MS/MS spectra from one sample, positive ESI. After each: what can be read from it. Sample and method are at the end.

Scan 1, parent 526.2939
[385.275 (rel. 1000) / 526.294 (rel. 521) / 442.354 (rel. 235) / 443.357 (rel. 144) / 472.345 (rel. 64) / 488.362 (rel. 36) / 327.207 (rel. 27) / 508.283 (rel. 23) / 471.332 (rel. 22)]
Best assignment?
LPE 22:6, C27H44NO7P, [M+H]+; lysophosphatidylethanolamine by its class-specific fragments. RT = 75 s.
Peak formulas, by exact mass: 526.294 = C27H45NO7P+ precursor; 385.275 = C25H37O3+

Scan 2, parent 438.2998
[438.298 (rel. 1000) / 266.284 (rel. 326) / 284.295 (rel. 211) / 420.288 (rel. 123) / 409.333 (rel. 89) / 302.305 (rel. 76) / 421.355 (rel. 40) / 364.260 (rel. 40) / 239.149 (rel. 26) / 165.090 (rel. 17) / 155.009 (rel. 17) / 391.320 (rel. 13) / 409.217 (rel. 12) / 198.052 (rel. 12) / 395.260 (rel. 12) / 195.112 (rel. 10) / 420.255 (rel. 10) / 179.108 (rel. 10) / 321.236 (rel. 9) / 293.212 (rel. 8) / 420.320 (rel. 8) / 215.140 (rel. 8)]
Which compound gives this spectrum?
Level 3: C21H44NO6P | [M+H]+ | LPE O-16:1 or isomer. Double-bond position and branching are not determined. RT = 120 s.
Peak formulas, by exact mass: 438.298 = C21H45NO6P+ precursor; 420.288 = C21H43NO5P+; 364.260 = C18H39NO4P+; 284.295 = C18H38NO+; 266.284 = C18H36N+; 198.052 = C5H13NO5P+

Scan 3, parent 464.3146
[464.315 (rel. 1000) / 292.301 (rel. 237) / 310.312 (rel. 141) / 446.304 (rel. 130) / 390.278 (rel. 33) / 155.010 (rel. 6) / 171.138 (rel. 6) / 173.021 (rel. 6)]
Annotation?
[M+H]+ of LPE O-18:2, C23H46NO6P. RT = 131 s.
Peak formulas, by exact mass: 464.315 = C23H47NO6P+ precursor; 446.304 = C23H45NO5P+; 390.278 = C20H41NO4P+; 310.312 = C20H40NO+; 292.301 = C20H38N+

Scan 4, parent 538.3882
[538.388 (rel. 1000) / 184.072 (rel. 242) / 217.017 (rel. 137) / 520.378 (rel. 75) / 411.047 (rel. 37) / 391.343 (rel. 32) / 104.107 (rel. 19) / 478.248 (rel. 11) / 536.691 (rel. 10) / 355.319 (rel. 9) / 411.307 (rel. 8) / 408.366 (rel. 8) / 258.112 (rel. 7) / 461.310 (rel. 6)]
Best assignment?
Fragments are those of a lysophosphatidylcholine. Mass fits LPC 19:0, C27H56NO7P, as [M+H]+. RT = 164 s.
Peak formulas, by exact mass: 538.388 = C27H57NO7P+ precursor; 520.378 = C27H55NO6P+; 104.107 = C5H14NO+

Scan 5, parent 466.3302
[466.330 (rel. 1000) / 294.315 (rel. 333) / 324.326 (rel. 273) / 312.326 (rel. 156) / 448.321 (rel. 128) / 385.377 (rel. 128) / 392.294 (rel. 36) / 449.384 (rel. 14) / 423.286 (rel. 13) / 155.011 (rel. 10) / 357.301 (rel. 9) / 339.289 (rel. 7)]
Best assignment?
Ion C23H49NO6P+, likely [M+H]+ of C23H48NO6P; structure open. RT = 176 s.
Peak formulas, by exact mass: 466.330 = C23H49NO6P+ precursor; 448.321 = C23H47NO5P+; 392.294 = C20H43NO4P+; 324.326 = C21H42NO+; 312.326 = C20H42NO+; 294.315 = C20H40N+

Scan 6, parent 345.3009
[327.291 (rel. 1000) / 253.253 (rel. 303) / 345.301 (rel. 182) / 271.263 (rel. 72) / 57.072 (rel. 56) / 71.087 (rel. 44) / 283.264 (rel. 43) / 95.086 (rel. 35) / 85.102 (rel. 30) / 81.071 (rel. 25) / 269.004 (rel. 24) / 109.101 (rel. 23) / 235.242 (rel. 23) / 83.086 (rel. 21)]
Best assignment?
Ion formula C20H41O4+; adduct and structure open. Class: Glycerolipids. RT = 188 s.
Peak formulas, by exact mass: 345.301 = C20H41O4+ precursor; 327.291 = C20H39O3+; 283.264 = C18H35O2+; 271.263 = C17H35O2+; 253.253 = C17H33O+

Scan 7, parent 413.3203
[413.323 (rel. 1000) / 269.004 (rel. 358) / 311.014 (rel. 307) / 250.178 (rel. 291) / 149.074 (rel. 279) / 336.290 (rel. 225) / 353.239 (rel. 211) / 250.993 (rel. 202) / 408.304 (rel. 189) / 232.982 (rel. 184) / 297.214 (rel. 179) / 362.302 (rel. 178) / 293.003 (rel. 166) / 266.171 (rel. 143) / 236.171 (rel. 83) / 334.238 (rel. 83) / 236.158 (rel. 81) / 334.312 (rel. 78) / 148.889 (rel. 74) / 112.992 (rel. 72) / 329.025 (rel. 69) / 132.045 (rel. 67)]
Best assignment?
Not annotated. RT = 198 s

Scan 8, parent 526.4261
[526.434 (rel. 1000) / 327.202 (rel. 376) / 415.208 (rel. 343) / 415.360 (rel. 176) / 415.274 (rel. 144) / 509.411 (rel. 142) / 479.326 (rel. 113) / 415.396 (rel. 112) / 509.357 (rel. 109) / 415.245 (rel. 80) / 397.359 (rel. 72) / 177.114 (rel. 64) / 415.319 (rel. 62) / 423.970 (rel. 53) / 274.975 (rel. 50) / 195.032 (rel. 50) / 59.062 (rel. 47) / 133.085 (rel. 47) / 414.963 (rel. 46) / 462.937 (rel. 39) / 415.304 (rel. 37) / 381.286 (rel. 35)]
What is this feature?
Unassigned. RT = 221 s

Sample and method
Organism or sample type: Rattus norvegicus
Preparation in this study: Lipid extraction from supraspinatus muscle.
Health: rotator cuff tear
Setting: left shoulder
Material: supraspinatus muscle
Time: 30 days after surgery
Study: Metabolomics Workbench ST000666 - GNPS - Rat Rotator Cuff Lipidomics
Repository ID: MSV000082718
